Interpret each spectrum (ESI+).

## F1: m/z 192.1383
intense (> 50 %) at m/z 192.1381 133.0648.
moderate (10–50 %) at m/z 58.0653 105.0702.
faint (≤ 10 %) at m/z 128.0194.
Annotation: Ion formula C12H18NO+; adduct and structure open. Estimated probability 0.91. Retention time: 4.2 min.
Candidates for C12H18NO [M]+, with the chance of each: (4-acetylphenyl)methyl-trimethylazanium, CC(=O)c1ccc(C[N+](C)(C)C)cc1 0.30; none of these 0.70
Peak formulas, by exact mass: 58.0653: C3H8N+; 105.0702: C8H9+ (loss of C4H9NO); 133.0648: C9H9O+ (loss of C3H9N); 192.1381: precursor

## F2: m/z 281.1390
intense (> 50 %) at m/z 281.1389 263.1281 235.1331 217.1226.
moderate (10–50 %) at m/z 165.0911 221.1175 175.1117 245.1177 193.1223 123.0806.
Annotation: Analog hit: artemisinin | CC1CCC2C(C)C(=O)OC3OC4(C)CCC1C32OO4 | [M+H-H2O]+ | delta +15.9949 | +O. That gives C15H21O5+. Reads as an extra oxygen (hydroxylated or oxidized form). Treat the relationship as a lead only. Retention time: 4.2 min.
Peak formulas, by exact mass: 123.0806: C8H11O+; 165.0911: C10H13O2+; 175.1117: C12H15O+; 193.1223: C12H17O2+ (loss of C3H4O3); 217.1226: C14H17O2+ (loss of CH2O2 + H2O); 221.1175: C13H17O3+ (loss of C2H4O2); 235.1331: C14H19O3+ (loss of CH2O2); 245.1177: C15H17O3+ (loss of 2 H2O); 263.1281: C15H19O4+ (loss of H2O); 281.1389: precursor

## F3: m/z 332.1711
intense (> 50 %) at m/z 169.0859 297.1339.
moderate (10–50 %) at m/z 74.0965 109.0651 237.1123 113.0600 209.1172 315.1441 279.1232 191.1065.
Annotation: Ion formula C15H26NO7+; adduct and structure open. Estimated probability 1.00. Retention time: 4.2 min.
Peak formulas, by exact mass: 109.0651: C7H9O+; 113.0600: C6H9O2+; 169.0859: C9H13O3+; 191.1065: C12H15O2+; 209.1172: C12H17O3+; 237.1123: C13H17O4+ (loss of C2H9NO3); 279.1232: C15H19O5+ (loss of 2 H2O + NH3); 297.1339: C15H21O6+ (loss of H2O + NH3); 315.1441: C15H23O7+ (loss of NH3)

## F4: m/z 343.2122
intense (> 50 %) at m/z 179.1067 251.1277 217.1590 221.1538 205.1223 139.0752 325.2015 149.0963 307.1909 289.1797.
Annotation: Ion C18H31O6+, likely [M+H]+ of C18H30O6; structure open. Estimated probability 0.91. Retention time: 4.3 min.
Peak formulas, by exact mass: 139.0752: C8H11O2+; 149.0963: C10H13O+; 179.1067: C11H15O2+; 217.1590: C15H21O+; 221.1538: C14H21O2+; 289.1797: C18H25O3+ (loss of 3 H2O); 307.1909: C18H27O4+ (loss of 2 H2O); 325.2015: C18H29O5+ (loss of H2O)

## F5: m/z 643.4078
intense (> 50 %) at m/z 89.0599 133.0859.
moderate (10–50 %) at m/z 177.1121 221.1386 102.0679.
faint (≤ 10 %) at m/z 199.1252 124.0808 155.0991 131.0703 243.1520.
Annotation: No annotation. Retention time: 4.3 min.

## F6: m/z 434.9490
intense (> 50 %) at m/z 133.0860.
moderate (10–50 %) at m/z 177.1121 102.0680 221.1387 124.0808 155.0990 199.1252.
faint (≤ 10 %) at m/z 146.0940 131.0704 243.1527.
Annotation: No confident match or formula. Retention time: 4.3 min.

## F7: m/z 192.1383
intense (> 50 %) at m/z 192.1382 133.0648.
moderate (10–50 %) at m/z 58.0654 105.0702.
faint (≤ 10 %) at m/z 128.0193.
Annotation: Ion formula C12H18NO+; adduct and structure open. Estimated probability 0.91. Retention time: 4.3 min.
Candidates for C12H18NO [M]+, with the chance of each: (4-acetylphenyl)methyl-trimethylazanium, CC(=O)c1ccc(C[N+](C)(C)C)cc1 0.30; none of these 0.70
Peak formulas, by exact mass: 58.0654: C3H8N+; 105.0702: C8H9+ (loss of C4H9NO); 133.0648: C9H9O+ (loss of C3H9N); 192.1382: precursor

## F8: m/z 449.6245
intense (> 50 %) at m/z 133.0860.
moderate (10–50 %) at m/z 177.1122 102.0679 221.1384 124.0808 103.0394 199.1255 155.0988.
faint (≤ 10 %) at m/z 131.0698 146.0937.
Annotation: Unassigned. Retention time: 4.4 min.

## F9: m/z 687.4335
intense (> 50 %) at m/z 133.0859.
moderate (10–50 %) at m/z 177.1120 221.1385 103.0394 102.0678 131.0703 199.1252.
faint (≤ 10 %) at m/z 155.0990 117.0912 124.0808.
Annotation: Not annotated. Retention time: 4.4 min.

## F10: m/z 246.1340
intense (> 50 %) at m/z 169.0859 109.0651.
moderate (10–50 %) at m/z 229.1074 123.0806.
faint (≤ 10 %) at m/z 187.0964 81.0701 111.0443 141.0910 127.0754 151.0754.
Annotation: Ion formula C11H20NO5+; adduct and structure open. Estimated probability 1.00. Retention time: 4.4 min.
Peak formulas, by exact mass: 81.0701: C6H9+; 109.0651: C7H9O+; 111.0443: C6H7O2+; 123.0806: C8H11O+; 141.0910: C8H13O2+; 169.0859: C9H13O3+ (loss of C2H7NO2); 187.0964: C9H15O4+ (loss of C2H5NO); 229.1074: C11H17O5+ (loss of NH3)

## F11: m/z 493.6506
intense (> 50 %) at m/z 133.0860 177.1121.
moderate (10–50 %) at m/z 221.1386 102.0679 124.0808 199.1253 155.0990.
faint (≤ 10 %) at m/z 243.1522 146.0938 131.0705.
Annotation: No annotation. Retention time: 4.4 min.

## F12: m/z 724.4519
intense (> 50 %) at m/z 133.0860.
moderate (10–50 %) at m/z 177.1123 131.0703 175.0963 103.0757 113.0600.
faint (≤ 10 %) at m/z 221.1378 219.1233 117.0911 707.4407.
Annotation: No confident match or formula. Retention time: 4.4 min.

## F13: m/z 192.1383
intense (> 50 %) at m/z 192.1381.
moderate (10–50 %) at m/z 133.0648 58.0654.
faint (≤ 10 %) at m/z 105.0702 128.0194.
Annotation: Ion formula C12H18NO+; adduct and structure open. Estimated probability 0.91. Retention time: 4.4 min.
Candidates for C12H18NO [M]+, with the chance of each: (4-acetylphenyl)methyl-trimethylazanium, CC(=O)c1ccc(C[N+](C)(C)C)cc1 0.30; none of these 0.70
Peak formulas, by exact mass: 58.0654: C3H8N+; 105.0702: C8H9+ (loss of C4H9NO); 133.0648: C9H9O+ (loss of C3H9N); 192.1381: precursor

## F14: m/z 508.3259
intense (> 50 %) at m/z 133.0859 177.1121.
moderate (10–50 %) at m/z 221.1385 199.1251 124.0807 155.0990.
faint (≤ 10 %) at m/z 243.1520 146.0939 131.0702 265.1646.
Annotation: Not annotated. Retention time: 4.4 min.

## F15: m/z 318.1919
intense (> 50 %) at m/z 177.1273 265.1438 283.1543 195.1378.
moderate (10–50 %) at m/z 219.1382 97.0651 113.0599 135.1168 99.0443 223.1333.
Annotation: Ion formula C15H28NO6+; adduct and structure open. Estimated probability 1.00. Retention time: 4.5 min.
Peak formulas, by exact mass: 97.0651: C6H9O+; 99.0443: C5H7O2+; 113.0599: C6H9O2+; 135.1168: C10H15+; 177.1273: C12H17O+; 195.1378: C12H19O2+; 219.1382: C14H19O2+ (loss of CH9NO4); 223.1333: C13H19O3+ (loss of C2H9NO3); 265.1438: C15H21O4+ (loss of 2 H2O + NH3); 283.1543: C15H23O5+ (loss of H2O + NH3)

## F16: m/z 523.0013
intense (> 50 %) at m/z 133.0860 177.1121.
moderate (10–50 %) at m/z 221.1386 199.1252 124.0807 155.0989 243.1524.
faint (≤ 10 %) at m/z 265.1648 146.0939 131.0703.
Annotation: Unknown. Retention time: 4.5 min.

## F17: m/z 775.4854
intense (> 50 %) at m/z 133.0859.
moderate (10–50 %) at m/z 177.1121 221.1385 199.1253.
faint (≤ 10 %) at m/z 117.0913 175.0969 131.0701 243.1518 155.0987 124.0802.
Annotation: No confident match or formula. Retention time: 4.5 min.

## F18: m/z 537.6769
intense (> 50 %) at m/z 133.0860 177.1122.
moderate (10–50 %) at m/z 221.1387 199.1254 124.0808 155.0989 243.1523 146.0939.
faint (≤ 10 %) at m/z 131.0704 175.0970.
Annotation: Unknown. Retention time: 4.5 min.

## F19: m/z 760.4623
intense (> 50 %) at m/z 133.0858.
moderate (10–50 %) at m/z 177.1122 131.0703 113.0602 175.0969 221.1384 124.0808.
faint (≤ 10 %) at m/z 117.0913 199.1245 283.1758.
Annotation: Unassigned. Retention time: 4.5 min.

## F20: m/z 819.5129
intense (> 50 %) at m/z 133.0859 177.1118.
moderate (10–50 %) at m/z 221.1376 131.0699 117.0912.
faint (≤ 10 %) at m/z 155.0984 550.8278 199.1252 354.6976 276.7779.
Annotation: Not annotated. Retention time: 4.5 min.

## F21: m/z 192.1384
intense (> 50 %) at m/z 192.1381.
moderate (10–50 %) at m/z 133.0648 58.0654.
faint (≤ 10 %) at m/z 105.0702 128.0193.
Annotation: Ion formula C12H18NO+; adduct and structure open. Estimated probability 0.91. Retention time: 4.5 min.
Candidates for C12H18NO [M]+, with the chance of each: (4-acetylphenyl)methyl-trimethylazanium, CC(=O)c1ccc(C[N+](C)(C)C)cc1 0.30; none of these 0.70
Peak formulas, by exact mass: 58.0654: C3H8N+; 105.0702: C8H9+ (loss of C4H9NO); 133.0648: C9H9O+ (loss of C3H9N); 192.1381: precursor

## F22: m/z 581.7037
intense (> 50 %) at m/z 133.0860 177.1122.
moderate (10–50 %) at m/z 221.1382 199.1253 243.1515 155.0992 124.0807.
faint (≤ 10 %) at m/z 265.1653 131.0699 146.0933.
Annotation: No confident match or formula. Retention time: 4.5 min.

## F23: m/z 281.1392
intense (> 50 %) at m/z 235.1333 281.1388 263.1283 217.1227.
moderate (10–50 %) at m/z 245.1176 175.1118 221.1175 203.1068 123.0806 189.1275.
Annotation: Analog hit: artemisinin | CC1CCC2C(C)C(=O)OC3OC4(C)CCC1C32OO4 | [M+H-H2O]+ | delta +15.9949 | +O. That gives C15H21O5+. The scaffold is a hypothesis. Retention time: 4.5 min.
Peak formulas, by exact mass: 123.0806: C8H11O+; 175.1118: C12H15O+; 189.1275: C13H17O+ (loss of C2H4O4); 203.1068: C13H15O2+ (loss of C2H6O3); 217.1227: C14H17O2+ (loss of CH2O2 + H2O); 221.1175: C13H17O3+ (loss of C2H4O2); 235.1333: C14H19O3+ (loss of CH2O2); 245.1176: C15H17O3+ (loss of 2 H2O); 263.1283: C15H19O4+ (loss of H2O); 281.1388: precursor

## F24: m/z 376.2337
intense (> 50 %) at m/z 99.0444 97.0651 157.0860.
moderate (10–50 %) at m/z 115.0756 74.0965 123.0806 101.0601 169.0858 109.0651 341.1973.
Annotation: Ion formula C18H34NO7+; adduct and structure open. Estimated probability 0.98. Retention time: 4.6 min.
Peak formulas, by exact mass: 97.0651: C6H9O+; 99.0444: C5H7O2+; 101.0601: C5H9O2+; 109.0651: C7H9O+; 115.0756: C6H11O2+; 123.0806: C8H11O+; 157.0860: C8H13O3+; 169.0858: C9H13O3+; 341.1973: C18H29O6+ (loss of H2O + NH3)

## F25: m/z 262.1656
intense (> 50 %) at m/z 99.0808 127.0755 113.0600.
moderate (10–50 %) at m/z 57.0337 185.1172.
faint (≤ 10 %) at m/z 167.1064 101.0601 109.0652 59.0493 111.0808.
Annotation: Ion C12H24NO5+, likely [M+NH4]+ of C12H20O5; structure open. Estimated probability 0.95. Retention time: 4.6 min.
Peak formulas, by exact mass: 57.0337: C3H5O+; 59.0493: C3H7O+; 99.0808: C6H11O+; 101.0601: C5H9O2+; 109.0652: C7H9O+; 111.0808: C7H11O+; 113.0600: C6H9O2+; 127.0755: C7H11O2+; 167.1064: C10H15O2+ (loss of C2H9NO3); 185.1172: C10H17O3+ (loss of C2H7NO2)

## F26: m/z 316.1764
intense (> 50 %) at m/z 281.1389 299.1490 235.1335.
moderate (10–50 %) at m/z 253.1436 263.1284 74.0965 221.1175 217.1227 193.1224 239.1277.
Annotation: Ion formula C15H26NO6+; adduct and structure open. Estimated probability 1.00. Retention time: 4.6 min.
Peak formulas, by exact mass: 193.1224: C12H17O2+; 217.1227: C14H17O2+ (loss of CH9NO4); 221.1175: C13H17O3+ (loss of C2H9NO3); 235.1335: C14H19O3+ (loss of CH7NO3); 239.1277: C13H19O4+ (loss of C2H7NO2); 253.1436: C14H21O4+ (loss of CH5NO2); 263.1284: C15H19O4+ (loss of 2 H2O + NH3); 281.1389: C15H21O5+ (loss of H2O + NH3); 299.1490: C15H23O6+ (loss of NH3)

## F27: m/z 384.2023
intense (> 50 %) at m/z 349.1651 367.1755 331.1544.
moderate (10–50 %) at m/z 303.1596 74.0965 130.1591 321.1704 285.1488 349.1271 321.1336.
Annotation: Ion formula C19H30NO7+; adduct and structure open. Estimated probability 0.99. Retention time: 4.6 min.
Peak formulas, by exact mass: 285.1488: C18H21O3+ (loss of CH9NO4); 303.1596: C18H23O4+ (loss of CH7NO3); 321.1336: C17H21O6+ (loss of C2H9NO); 321.1704: C18H25O5+ (loss of CH5NO2); 331.1544: C19H23O5+ (loss of 2 H2O + NH3); 349.1651: C19H25O6+ (loss of H2O + NH3); 367.1755: C19H27O7+ (loss of NH3)

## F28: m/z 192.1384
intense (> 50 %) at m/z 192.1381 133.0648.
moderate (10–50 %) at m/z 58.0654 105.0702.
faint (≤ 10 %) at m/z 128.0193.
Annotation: Ion formula C12H18NO+; adduct and structure open. Estimated probability 0.91. Retention time: 4.6 min.
Candidates for C12H18NO [M]+, with the chance of each: (4-acetylphenyl)methyl-trimethylazanium, CC(=O)c1ccc(C[N+](C)(C)C)cc1 0.30; none of these 0.70
Peak formulas, by exact mass: 58.0654: C3H8N+; 105.0702: C8H9+ (loss of C4H9NO); 133.0648: C9H9O+ (loss of C3H9N); 192.1381: precursor

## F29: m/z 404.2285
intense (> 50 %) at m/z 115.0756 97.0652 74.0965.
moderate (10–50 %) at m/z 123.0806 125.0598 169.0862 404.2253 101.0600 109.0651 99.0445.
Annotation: Ion formula C19H34NO8+; adduct and structure open. Estimated probability 0.92. Retention time: 4.6 min.
Peak formulas, by exact mass: 97.0652: C6H9O+; 99.0445: C5H7O2+; 101.0600: C5H9O2+; 109.0651: C7H9O+; 115.0756: C6H11O2+; 123.0806: C8H11O+; 125.0598: C7H9O2+; 169.0862: C9H13O3+; 404.2253: precursor

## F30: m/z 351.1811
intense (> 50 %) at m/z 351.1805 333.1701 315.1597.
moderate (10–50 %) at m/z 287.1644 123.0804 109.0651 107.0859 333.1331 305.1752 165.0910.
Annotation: Ion C19H27O6+, likely [M+H]+ of C19H26O6; structure open. Estimated probability 0.75. Retention time: 4.7 min.
Peak formulas, by exact mass: 107.0859: C8H11+; 109.0651: C7H9O+; 123.0804: C8H11O+; 165.0910: C10H13O2+; 287.1644: C18H23O3+ (loss of CH2O2 + H2O); 305.1752: C18H25O4+ (loss of CH2O2); 315.1597: C19H23O4+ (loss of 2 H2O); 333.1701: C19H25O5+ (loss of H2O); 351.1805: precursor

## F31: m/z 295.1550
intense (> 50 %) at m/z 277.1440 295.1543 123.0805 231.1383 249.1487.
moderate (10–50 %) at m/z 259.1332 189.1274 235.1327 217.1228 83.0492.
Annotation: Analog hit: artemisinin | CC1CCC2C(C)C(=O)OC3OC4(C)CCC1C32OO4 | [M+H-H2O]+ | delta +30.0106 | +CH2O. Ion formula C16H23O5+. The scaffold is a hypothesis. Retention time: 4.7 min.
Peak formulas, by exact mass: 123.0805: C8H11O+; 189.1274: C13H17O+; 217.1228: C14H17O2+ (loss of C2H6O3); 231.1383: C15H19O2+ (loss of CH2O2 + H2O); 235.1327: C14H19O3+ (loss of C2H4O2); 249.1487: C15H21O3+ (loss of CH2O2); 259.1332: C16H19O3+ (loss of 2 H2O); 277.1440: C16H21O4+ (loss of H2O); 295.1543: precursor

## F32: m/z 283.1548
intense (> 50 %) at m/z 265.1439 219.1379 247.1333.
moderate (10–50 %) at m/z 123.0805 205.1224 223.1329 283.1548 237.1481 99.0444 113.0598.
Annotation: Ion formula C15H23O5+; adduct and structure open. Estimated probability 1.00. Retention time: 4.7 min.
Peak formulas, by exact mass: 99.0444: C5H7O2+; 113.0598: C6H9O2+; 123.0805: C8H11O+; 205.1224: C13H17O2+ (loss of C2H6O3); 219.1379: C14H19O2+ (loss of CH2O2 + H2O); 223.1329: C13H19O3+ (loss of C2H4O2); 237.1481: C14H21O3+ (loss of CH2O2); 247.1333: C15H19O3+ (loss of 2 H2O); 265.1439: C15H21O4+ (loss of H2O); 283.1548: precursor

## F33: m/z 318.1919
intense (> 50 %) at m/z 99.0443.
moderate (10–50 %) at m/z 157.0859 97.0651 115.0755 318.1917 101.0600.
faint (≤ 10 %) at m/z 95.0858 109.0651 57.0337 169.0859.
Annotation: Ion formula C15H28NO6+; adduct and structure open. Estimated probability 0.99. Retention time: 4.7 min.
Peak formulas, by exact mass: 57.0337: C3H5O+; 95.0858: C7H11+; 97.0651: C6H9O+; 99.0443: C5H7O2+; 101.0600: C5H9O2+; 109.0651: C7H9O+; 115.0755: C6H11O2+; 157.0859: C8H13O3+; 318.1917: precursor

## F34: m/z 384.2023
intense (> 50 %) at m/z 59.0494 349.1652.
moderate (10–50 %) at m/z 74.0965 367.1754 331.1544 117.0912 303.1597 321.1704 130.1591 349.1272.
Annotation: Ion formula C19H30NO7+; adduct and structure open. Estimated probability 0.99. Retention time: 4.7 min.
Peak formulas, by exact mass: 59.0494: C3H7O+; 117.0912: C6H13O2+; 303.1597: C18H23O4+ (loss of CH7NO3); 321.1704: C18H25O5+ (loss of CH5NO2); 331.1544: C19H23O5+ (loss of 2 H2O + NH3); 349.1652: C19H25O6+ (loss of H2O + NH3); 367.1754: C19H27O7+ (loss of NH3)

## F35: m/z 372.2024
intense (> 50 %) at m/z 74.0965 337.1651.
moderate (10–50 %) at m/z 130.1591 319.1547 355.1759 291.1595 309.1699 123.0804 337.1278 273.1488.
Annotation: Ion formula C18H30NO7+; adduct and structure open. Estimated probability 0.99. Retention time: 4.7 min.
Peak formulas, by exact mass: 123.0804: C8H11O+; 273.1488: C17H21O3+ (loss of CH9NO4); 291.1595: C17H23O4+ (loss of CH7NO3); 309.1699: C17H25O5+ (loss of CH5NO2); 319.1547: C18H23O5+ (loss of 2 H2O + NH3); 337.1651: C18H25O6+ (loss of H2O + NH3); 355.1759: C18H27O7+ (loss of NH3)

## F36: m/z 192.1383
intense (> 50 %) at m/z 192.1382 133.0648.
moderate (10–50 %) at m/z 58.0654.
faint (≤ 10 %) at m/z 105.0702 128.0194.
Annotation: Ion formula C12H18NO+; adduct and structure open. Estimated probability 0.91. Retention time: 4.7 min.
Candidates for C12H18NO [M]+, with the chance of each: (4-acetylphenyl)methyl-trimethylazanium, CC(=O)c1ccc(C[N+](C)(C)C)cc1 0.30; none of these 0.70
Peak formulas, by exact mass: 58.0654: C3H8N+; 105.0702: C8H9+ (loss of C4H9NO); 133.0648: C9H9O+ (loss of C3H9N); 192.1382: precursor

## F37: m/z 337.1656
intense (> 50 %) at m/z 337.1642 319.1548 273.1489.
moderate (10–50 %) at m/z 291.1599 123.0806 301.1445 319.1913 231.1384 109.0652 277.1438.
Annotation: Ion formula C18H25O6+; adduct and structure open. Estimated probability 0.99. Retention time: 4.7 min.
Peak formulas, by exact mass: 109.0652: C7H9O+; 123.0806: C8H11O+; 231.1384: C15H19O2+; 273.1489: C17H21O3+ (loss of CH2O2 + H2O); 277.1438: C16H21O4+ (loss of C2H4O2); 291.1599: C17H23O4+ (loss of CH2O2); 301.1445: C18H21O4+ (loss of 2 H2O); 319.1548: C18H23O5+ (loss of H2O); 337.1642: precursor

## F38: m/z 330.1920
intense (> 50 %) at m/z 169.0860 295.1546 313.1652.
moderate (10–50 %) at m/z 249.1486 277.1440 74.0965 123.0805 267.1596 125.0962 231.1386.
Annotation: Ion formula C16H28NO6+; adduct and structure open. Estimated probability 1.00. Retention time: 4.7 min.
Peak formulas, by exact mass: 123.0805: C8H11O+; 125.0962: C8H13O+; 169.0860: C9H13O3+; 231.1386: C15H19O2+ (loss of CH9NO4); 249.1486: C15H21O3+ (loss of CH7NO3); 267.1596: C15H23O4+ (loss of CH5NO2); 277.1440: C16H21O4+ (loss of 2 H2O + NH3); 295.1546: C16H23O5+ (loss of H2O + NH3); 313.1652: C16H25O6+ (loss of NH3)

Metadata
Study organism: Cyanobacteria
Acquired on: Q Exactive
Preparation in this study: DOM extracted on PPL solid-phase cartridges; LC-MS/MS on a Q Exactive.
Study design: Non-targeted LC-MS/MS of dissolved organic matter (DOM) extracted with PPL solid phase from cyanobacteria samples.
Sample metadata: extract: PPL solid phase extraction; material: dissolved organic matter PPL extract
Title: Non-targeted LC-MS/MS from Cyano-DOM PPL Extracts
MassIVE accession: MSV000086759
